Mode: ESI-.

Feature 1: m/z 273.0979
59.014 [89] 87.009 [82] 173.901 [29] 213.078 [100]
The ion is C12H17O7-. Retention 710 s. Collision energy 30.
Fragment ions: 213.078 = C10H13O5-; 87.009 = C3H3O3-; 59.014 = C2H3O2-

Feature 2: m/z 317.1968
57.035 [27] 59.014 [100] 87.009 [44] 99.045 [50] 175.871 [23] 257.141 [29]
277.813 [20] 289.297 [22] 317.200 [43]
The ion is C16H29O6-. Retention 712 s. Collision energy 30.
Fragment ions: 317.200 = C16H29O6- (precursor); 99.045 = C5H7O2-; 87.009 = C3H3O3-; 59.014 = C2H3O2-; 57.035 = C3H5O-

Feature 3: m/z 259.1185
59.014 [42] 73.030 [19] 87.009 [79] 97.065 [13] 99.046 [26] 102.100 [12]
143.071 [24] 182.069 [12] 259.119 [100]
The ion is C12H19O6-. Retention 711 s. Collision energy 30.
Fragment ions: 259.119 = C12H19O6- (precursor); 143.071 = C7H11O3-; 99.046 = C5H7O2-; 87.009 = C3H3O3-; 73.030 = C3H5O2-; 59.014 = C2H3O2-

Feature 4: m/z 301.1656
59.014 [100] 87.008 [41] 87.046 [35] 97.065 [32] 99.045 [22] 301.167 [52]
The ion is C15H25O6-. Retention 709 s. Collision energy 30.
Fragment ions: 301.167 = C15H25O6- (precursor); 99.045 = C5H7O2-; 97.065 = C6H9O-; 87.046 = C4H7O2-; 87.008 = C3H3O3-; 59.014 = C2H3O2-

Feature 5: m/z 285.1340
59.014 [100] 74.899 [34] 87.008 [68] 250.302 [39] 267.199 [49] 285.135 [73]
The ion is C14H21O6-. Retention 713 s. Collision energy 30.
Fragment ions: 285.135 = C14H21O6- (precursor); 87.008 = C3H3O3-; 59.014 = C2H3O2-

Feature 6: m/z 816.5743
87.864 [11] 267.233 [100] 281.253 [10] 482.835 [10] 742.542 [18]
phosphatidylcholine; PC 17:1_17:1; C42H80NO8P; [M+CH3COO]-. Chain lengths come from the fragments; sn-positions and double-bond positions are open. Retention 712 s. Collision energy 30.
Fragment ions: 267.233 = C17H31O2-

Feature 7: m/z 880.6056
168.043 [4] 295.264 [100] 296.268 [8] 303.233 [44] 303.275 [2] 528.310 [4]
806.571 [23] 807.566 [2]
[M+CH3COO]- of PC 19:1_20:4, C47H84NO8P (rule-based lipid annotation). Double-bond positions are not determined. Retention 715 s. Collision energy 30.
Fragment ions: 806.571 = C46H81NO8P-; 303.233 = C20H31O2-; 295.264 = C19H35O2-

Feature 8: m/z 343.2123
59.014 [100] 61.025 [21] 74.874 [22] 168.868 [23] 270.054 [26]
The ion is C18H31O6-. Retention 712 s. Collision energy 30.
Fragment ions: 59.014 = C2H3O2-

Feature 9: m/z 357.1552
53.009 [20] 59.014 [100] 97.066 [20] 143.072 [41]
The ion is C17H25O8-. Retention 715 s. Collision energy 30.
Fragment ions: 143.072 = C7H11O3-; 97.066 = C6H9O-; 59.014 = C2H3O2-

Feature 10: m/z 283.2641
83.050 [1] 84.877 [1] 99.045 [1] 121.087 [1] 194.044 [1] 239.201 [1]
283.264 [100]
The ion is C18H35O2-. Possibly formed in the source. Retention 716 s. Collision energy 30.
Fragment ions: 283.264 = C18H35O2- (precursor); 239.201 = C15H27O2-; 99.045 = C5H7O2-; 83.050 = C5H7O-

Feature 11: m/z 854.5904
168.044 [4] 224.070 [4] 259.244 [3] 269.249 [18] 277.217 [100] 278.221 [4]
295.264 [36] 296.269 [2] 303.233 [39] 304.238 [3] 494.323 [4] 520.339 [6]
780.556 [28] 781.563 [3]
phosphatidylcholine; PC 37:4; C45H82NO8P; [M+CH3COO]-. Retention 710 s. Collision energy 30.
Fragment ions: 780.556 = C44H79NO8P-; 303.233 = C20H31O2-; 295.264 = C19H35O2-; 277.217 = C18H29O2-; 269.249 = C17H33O2-

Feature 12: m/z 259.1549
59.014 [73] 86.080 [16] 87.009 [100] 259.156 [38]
The ion is C13H23O5-. Retention 713 s. Collision energy 30.
Fragment ions: 259.156 = C13H23O5- (precursor); 87.009 = C3H3O3-; 59.014 = C2H3O2-

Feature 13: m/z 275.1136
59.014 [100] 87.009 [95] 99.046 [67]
The ion is C12H19O7-. Retention 709 s. Collision energy 30.
Fragment ions: 99.046 = C5H7O2-; 87.009 = C3H3O3-; 59.014 = C2H3O2-

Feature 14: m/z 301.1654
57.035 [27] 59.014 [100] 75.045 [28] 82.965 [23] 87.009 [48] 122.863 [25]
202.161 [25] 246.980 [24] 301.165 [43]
The ion is C15H25O6-. Retention 715 s. Collision energy 30.
Fragment ions: 301.165 = C15H25O6- (precursor); 87.009 = C3H3O3-; 75.045 = C3H7O2-; 59.014 = C2H3O2-; 57.035 = C3H5O-

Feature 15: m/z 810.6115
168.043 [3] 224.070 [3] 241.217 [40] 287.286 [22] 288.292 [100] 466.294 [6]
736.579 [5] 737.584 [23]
Not annotated. Retention 709 s. Collision energy 30.

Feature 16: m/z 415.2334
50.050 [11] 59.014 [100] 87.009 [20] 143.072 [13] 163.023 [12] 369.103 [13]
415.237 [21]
The ion is C21H35O8-. Retention 715 s. Collision energy 30.
Fragment ions: 415.237 = C21H35O8- (precursor); 143.072 = C7H11O3-; 87.009 = C3H3O3-; 59.014 = C2H3O2-

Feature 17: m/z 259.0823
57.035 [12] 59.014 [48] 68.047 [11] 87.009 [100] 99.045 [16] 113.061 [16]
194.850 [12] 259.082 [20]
The ion is C11H15O7-. Retention 711 s. Collision energy 30.
Fragment ions: 259.082 = C11H15O7- (precursor); 113.061 = C6H9O2-; 99.045 = C5H7O2-; 87.009 = C3H3O3-; 59.014 = C2H3O2-; 57.035 = C3H5O-

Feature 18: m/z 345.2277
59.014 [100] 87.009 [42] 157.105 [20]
The ion is C18H33O6-. Retention 709 s. Collision energy 30.
Fragment ions: 87.009 = C3H3O3-; 59.014 = C2H3O2-

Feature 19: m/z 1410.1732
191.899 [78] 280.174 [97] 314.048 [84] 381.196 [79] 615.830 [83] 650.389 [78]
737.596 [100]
No annotation. Retention 711 s. Collision energy 30.

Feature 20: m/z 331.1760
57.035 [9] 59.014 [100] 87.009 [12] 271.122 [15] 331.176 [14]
The ion is C16H27O7-. Retention 715 s. Collision energy 30.
Fragment ions: 331.176 = C16H27O7- (precursor); 87.009 = C3H3O3-; 59.014 = C2H3O2-; 57.035 = C3H5O-

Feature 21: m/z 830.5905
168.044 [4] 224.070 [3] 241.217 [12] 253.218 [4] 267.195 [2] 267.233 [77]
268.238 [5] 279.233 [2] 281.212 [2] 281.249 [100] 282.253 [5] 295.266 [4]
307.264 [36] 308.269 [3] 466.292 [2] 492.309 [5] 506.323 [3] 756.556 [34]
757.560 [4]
Level 3: PC 17:1_18:1 | C43H82NO8P | [M+CH3COO]-. Retention 714 s. Collision energy 30.
Fragment ions: 756.556 = C42H79NO8P-; 492.309 = C24H47NO7P-; 307.264 = C20H35O2-; 281.249 = C18H33O2-; 267.233 = C17H31O2-; 241.217 = C15H29O2-; 168.044 = C4H11NO4P-

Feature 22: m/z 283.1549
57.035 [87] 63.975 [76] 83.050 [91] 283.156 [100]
The ion is C15H23O5-. Retention 715 s. Collision energy 30.
Fragment ions: 283.156 = C15H23O5- (precursor); 83.050 = C5H7O-; 57.035 = C3H5O-

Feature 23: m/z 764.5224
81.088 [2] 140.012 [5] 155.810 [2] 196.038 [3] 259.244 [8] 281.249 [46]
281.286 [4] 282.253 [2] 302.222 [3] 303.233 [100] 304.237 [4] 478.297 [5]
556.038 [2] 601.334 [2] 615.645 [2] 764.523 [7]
[M-H]- of PE 18:1_20:4, C43H76NO8P (rule-based lipid annotation). Retention 711 s. Collision energy 30.
Fragment ions: 764.523 = C43H75NO8P- (precursor); 303.233 = C20H31O2-; 281.249 = C18H33O2-; 140.012 = C2H7NO4P-

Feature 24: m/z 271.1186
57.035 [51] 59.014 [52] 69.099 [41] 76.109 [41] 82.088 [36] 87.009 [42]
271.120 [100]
The ion is C13H19O6-. Retention 710 s. Collision energy 30.
Fragment ions: 271.120 = C13H19O6- (precursor); 87.009 = C3H3O3-; 59.014 = C2H3O2-; 57.035 = C3H5O-

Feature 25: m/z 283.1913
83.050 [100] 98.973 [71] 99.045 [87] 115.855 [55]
The ion is C16H27O4-. Retention 709 s. Collision energy 30.
Structure candidates for C16H28O4 [M-H]-, most likely first: CC1CCC(C(C)C)C(OC(=O)C(C)(C)CC(=O)O)C1 (0.18); other (0.82)
Fragment ions: 99.045 = C5H7O2-; 83.050 = C5H7O-

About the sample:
Source: Caenorhabditis elegans
MS platform: Thermo Orbitrap ID-X Tribrid
This injection: genotype: wild type; time: day 1 adult; method: negative mode lipidomics, C18; material: whole worms (day 1 adults); medium: NGM plates with OP50, 51 mM NaCl; sample source: C.Elegans tissue
Data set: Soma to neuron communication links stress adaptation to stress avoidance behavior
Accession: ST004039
